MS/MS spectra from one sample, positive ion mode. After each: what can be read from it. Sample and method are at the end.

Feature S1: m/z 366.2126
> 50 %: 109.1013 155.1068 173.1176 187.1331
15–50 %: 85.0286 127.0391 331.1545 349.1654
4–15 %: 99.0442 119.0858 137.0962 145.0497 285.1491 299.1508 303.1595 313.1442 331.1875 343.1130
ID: Fragment formulas: 187.1331 C10H19O3+, 173.1176 C9H17O3+, 155.1068 C9H15O2+, 127.0391 C6H7O3+, 109.1013 C8H13+, 85.0286 C4H5O2+. C16H32NO8+; most likely C16H28O8 as [M+NH4]+. No structure assigned. Elutes at 6.3 min.

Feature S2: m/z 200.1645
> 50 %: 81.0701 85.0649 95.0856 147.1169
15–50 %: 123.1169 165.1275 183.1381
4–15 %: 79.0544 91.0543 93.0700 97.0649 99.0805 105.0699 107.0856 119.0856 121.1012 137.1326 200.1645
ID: Fragments: 147.1169 C11H15+, 95.0856 C7H11+, 81.0701 C6H9+. The ion is C11H22NO2+. Elutes at 6.4 min.

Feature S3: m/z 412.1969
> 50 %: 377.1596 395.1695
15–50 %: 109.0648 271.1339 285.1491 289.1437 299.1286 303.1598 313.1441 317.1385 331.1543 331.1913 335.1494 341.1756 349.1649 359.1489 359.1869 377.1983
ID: C20H30NO8+; most likely C20H26O8 as [M+NH4]+. No structure assigned. Elutes at 6.3 min.

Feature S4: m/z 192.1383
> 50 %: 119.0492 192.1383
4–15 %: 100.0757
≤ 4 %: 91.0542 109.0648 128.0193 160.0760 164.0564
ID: The ion is C12H18NO+. Class: Benzene and substituted derivatives. Elutes at 6.4 min.

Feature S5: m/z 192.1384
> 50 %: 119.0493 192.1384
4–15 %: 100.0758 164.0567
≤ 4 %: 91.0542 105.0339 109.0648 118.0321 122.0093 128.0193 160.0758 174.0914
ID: Peaks explained: 119.0493 C8H7O+, 100.0758 C5H10NO+. The ion is C12H18NO+. Class: Benzene and substituted derivatives. Elutes at 6.3 min.

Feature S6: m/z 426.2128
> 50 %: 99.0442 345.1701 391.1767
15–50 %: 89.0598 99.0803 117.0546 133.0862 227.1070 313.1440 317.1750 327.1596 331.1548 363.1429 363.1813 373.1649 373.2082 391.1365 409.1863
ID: C21H32NO8+; most likely C21H28O8 as [M+NH4]+. No structure assigned. Elutes at 6.3 min.

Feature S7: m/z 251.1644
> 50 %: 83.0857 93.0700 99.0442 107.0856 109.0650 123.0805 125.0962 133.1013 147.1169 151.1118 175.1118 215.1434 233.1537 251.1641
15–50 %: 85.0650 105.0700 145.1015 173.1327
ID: Fragments: 175.1118 C12H15O+, 133.1013 C10H13+, 83.0857 C6H11+. Level 3: related to the [M+H-2H2O]+ ion of Dihydroartemisinin, CC1CCC2C(C)C(O)OC3OC4(C)CCC1C32OO4, with +H2 (+2.0157 Da). (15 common, 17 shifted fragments) That gives C15H23O3+. The scaffold is a hypothesis. Elutes at 6.4 min.

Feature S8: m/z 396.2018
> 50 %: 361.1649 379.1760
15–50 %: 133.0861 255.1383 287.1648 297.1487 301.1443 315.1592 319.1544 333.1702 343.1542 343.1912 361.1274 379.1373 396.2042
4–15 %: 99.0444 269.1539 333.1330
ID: Main product ions: 379.1760 C20H27O7+, 361.1649 C20H25O6+, 343.1542 C20H23O5+. C20H30NO7+; most likely C20H26O7 as [M+NH4]+. No structure assigned. Elutes at 6.4 min.

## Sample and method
Source given for the study: environmental samples
Instrument: Q Exactive
Study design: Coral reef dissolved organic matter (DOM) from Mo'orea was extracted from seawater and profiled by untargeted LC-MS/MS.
Method: Q Exactive LC-MS/MS, PPL extract
Setting: coral reef, Mo'orea
Material: seawater DOM (PPL extract)
Title: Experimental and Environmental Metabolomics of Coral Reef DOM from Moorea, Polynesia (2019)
